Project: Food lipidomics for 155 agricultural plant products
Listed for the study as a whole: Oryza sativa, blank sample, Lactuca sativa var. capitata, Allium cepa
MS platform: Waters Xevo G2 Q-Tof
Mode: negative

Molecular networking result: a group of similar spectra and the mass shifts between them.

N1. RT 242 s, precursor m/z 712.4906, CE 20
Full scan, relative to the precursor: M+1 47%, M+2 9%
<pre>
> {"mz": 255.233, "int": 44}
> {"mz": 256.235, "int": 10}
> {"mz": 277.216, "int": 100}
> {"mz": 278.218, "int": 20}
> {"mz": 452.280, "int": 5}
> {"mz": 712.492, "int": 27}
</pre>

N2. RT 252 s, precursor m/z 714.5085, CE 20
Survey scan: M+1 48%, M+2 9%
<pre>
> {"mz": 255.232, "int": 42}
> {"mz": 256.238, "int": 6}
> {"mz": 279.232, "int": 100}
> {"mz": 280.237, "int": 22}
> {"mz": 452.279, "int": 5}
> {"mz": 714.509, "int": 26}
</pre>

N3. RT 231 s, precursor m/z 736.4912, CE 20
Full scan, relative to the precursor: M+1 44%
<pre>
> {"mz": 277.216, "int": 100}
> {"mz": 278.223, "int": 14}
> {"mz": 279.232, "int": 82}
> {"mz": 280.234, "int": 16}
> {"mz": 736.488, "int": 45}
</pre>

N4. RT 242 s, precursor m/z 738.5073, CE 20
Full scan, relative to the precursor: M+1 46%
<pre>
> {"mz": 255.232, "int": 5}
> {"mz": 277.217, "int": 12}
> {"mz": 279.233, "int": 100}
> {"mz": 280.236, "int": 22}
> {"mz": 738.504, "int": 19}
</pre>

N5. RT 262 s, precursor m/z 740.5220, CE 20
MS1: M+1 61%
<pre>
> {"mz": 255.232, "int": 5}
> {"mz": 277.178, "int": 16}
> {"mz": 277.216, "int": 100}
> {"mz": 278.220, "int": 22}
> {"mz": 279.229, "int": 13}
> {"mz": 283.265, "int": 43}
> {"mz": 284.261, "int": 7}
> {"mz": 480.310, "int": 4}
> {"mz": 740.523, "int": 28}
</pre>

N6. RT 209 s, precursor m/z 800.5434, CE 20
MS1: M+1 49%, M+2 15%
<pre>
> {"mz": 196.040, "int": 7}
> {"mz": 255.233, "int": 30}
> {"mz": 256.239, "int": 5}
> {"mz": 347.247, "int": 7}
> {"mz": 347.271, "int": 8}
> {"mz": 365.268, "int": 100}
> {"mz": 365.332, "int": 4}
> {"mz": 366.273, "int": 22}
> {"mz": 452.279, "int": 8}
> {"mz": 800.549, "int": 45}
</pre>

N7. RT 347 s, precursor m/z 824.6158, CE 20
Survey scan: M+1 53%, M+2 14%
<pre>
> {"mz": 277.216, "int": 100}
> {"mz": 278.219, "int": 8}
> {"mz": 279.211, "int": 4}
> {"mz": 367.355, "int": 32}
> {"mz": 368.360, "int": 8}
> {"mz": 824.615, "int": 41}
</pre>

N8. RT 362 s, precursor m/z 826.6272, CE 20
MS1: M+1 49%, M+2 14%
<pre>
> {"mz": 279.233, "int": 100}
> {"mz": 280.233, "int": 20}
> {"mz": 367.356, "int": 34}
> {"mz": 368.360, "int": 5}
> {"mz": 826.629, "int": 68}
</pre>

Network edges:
N7 - N3: 88.125 (+C6H16)
N8 - N7: 2.011 (+H2)
N7 - N5: 84.094 (+C6H12)
N3 - N1: 24.001 (+C2)
N4 - N3: 2.016 (+H2)
N2 - N1: 2.018 (+H2)
N6 - N1: 88.053 (+C4H8O2)

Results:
N7: Ion C47H87NO8P-, likely [M-H]- of C47H88NO8P; structure open. Class: Glycerophospholipids.
N3: Lipid: PE 18:2_18:3 (C41H72NO8P, [M-H]-).
N8: Ion C47H89NO8P-, likely [M-H]- of C47H90NO8P; structure open. Class: Glycerophospholipids.
N5: Level 3: PE 18:0_18:3 | C41H76NO8P | [M-H]-. Double-bond positions are not determined.
N1: Lipid: PE 16:0_18:3 (C39H72NO8P, [M-H]-).
N4: Ion C41H73NO8P-, likely [M-H]- of C41H74NO8P; structure open. Class: Glycerophospholipids.
N2: [M-H]- of PE 16:0_18:2, C39H74NO8P (rule-based lipid annotation). Chain lengths come from the fragments; sn-positions and double-bond positions are open.
N6: Ion C43H79NO10P-, likely [M-H]- of C43H80NO10P; structure open. Class: Glycerophospholipids.
